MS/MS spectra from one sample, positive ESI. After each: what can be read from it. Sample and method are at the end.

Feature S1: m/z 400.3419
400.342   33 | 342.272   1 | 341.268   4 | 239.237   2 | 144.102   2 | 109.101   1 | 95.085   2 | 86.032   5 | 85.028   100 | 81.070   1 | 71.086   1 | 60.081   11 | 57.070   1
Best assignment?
The ion is C23H46NO4+. Likely class: Fatty Acyls. (p = 1.00). RT 314 s.
Peak assignments: 60.081: C3H10N+ | 85.028: C4H5O2+ | 341.268: C20H37O4+ | 400.342: C23H46NO4+ precursor

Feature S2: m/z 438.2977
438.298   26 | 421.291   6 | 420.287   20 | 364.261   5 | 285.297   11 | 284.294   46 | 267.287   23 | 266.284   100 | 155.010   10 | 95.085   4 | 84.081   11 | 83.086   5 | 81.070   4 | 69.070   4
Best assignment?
Tentative: LPE O-16:1 (C21H44NO6P, [M+H]+). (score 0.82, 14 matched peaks). RT 315 s.
Peak assignments: 81.070: C6H9+ | 83.086: C6H11+ | 84.081: C5H10N+ | 95.085: C7H11+ | 155.010: C3H8O5P+ | 266.284: C18H36N+ | 284.294: C18H38NO+ | 364.261: C18H39NO4P+ | 420.287: C21H43NO5P+ | 438.298: C21H45NO6P+ precursor

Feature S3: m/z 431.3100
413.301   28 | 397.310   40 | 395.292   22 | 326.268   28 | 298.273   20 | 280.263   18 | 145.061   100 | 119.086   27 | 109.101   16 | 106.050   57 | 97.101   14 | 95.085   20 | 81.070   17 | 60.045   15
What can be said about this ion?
Ion C22H43N2O6+, likely [M+H]+ of C22H42N2O6; structure open. (p = 1.00). RT 315 s.
Peak assignments: 60.045: C2H6NO+ | 81.070: C6H9+ | 95.085: C7H11+ | 97.101: C7H13+ | 106.050: C3H8NO3+ | 109.101: C8H13+ | 119.086: C9H11+ | 145.061: C5H9N2O3+ | 280.263: C18H34NO+ | 298.273: C18H36NO2+ | 326.268: C19H36NO3+ | 395.292: C22H39N2O4+ | 413.301: C22H41N2O5+
Possible structures for C22H42N2O6 [M+H]+ (probability): 17% N-3-hydroxy-13-methyl-hexadecanoyl glycyl-serine, CC(C)CCCCCCCCCCCC(O)CC(=O)NCC(=O)NC(CO)C(=O)O | 3% CCCCCCCCCCCCCCC(O)CC(=O)NCC(=O)NC(CO)C(=O)O (in silico) | 80% something else

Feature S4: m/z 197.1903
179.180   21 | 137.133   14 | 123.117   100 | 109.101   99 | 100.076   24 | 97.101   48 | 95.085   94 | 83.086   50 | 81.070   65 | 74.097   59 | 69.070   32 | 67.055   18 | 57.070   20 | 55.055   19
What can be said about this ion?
The ion is C13H25O+. (p = 0.92). RT 316 s.
Peak assignments: 55.055: C4H7+ | 57.070: C4H9+ | 67.055: C5H7+ | 69.070: C5H9+ | 81.070: C6H9+ | 83.086: C6H11+ | 95.085: C7H11+ | 97.101: C7H13+ | 109.101: C8H13+ | 123.117: C9H15+ | 137.133: C10H17+ | 179.180: C13H23+

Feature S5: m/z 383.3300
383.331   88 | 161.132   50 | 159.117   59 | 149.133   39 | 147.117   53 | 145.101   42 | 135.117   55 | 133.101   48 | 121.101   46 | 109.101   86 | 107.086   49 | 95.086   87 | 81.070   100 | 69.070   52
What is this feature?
The ion is C27H43O+. (p = 0.98). RT 316 s.
Peak assignments: 69.070: C5H9+ | 81.070: C6H9+ | 95.086: C7H11+ | 107.086: C8H11+ | 109.101: C8H13+ | 121.101: C9H13+ | 133.101: C10H13+ | 135.117: C10H15+ | 145.101: C11H13+ | 147.117: C11H15+ | 149.133: C11H17+ | 159.117: C12H15+ | 161.132: C12H17+ | 383.331: C27H43O+ precursor
Possible structures (probability): 6% CC(CCCC(C)C1CCC2C3CC=C4CC(O)CCC4(C)C3CCC12C)COO as [M+H-2H2O]+ | 6% 24-oxocholesterol (LMST01010133), CC(C)C(=O)CCC(C)C1CCC2C3CC=C4CC(O)CCC4(C)C3CCC12C as [M+H-H2O]+ | 5% zymosterone, CC(C)=CCCC(C)C1CCC2C3=C(CCC21C)C1(C)CCC(=O)CC1CC3 as [M+H]+ | 4% Dihydroxycholesterol, CC(CCCC(C)C1CCC2C3CC=C4CC(O)CCC4(C)C3CCC12C)C(O)O as [M+H-2H2O]+ | 3% CC(C)C(CCC(C)C1CCC2C3CC=C4CC(O)CCC4(C)C3CCC12C)OO as [M+H-2H2O]+ (in silico) | 76% something else

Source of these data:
Source: Mus musculus
Acquired on: Q Exactive
Preparation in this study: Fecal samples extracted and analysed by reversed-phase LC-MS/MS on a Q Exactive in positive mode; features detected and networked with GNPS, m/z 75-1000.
Genotype: Ldlr knockout
Method: RPLC positive mode Q Exactive
Health: healthy
Material: feces
Treatment: air (control)
Time: age 12 weeks
Medium: high-fat diet
Dataset: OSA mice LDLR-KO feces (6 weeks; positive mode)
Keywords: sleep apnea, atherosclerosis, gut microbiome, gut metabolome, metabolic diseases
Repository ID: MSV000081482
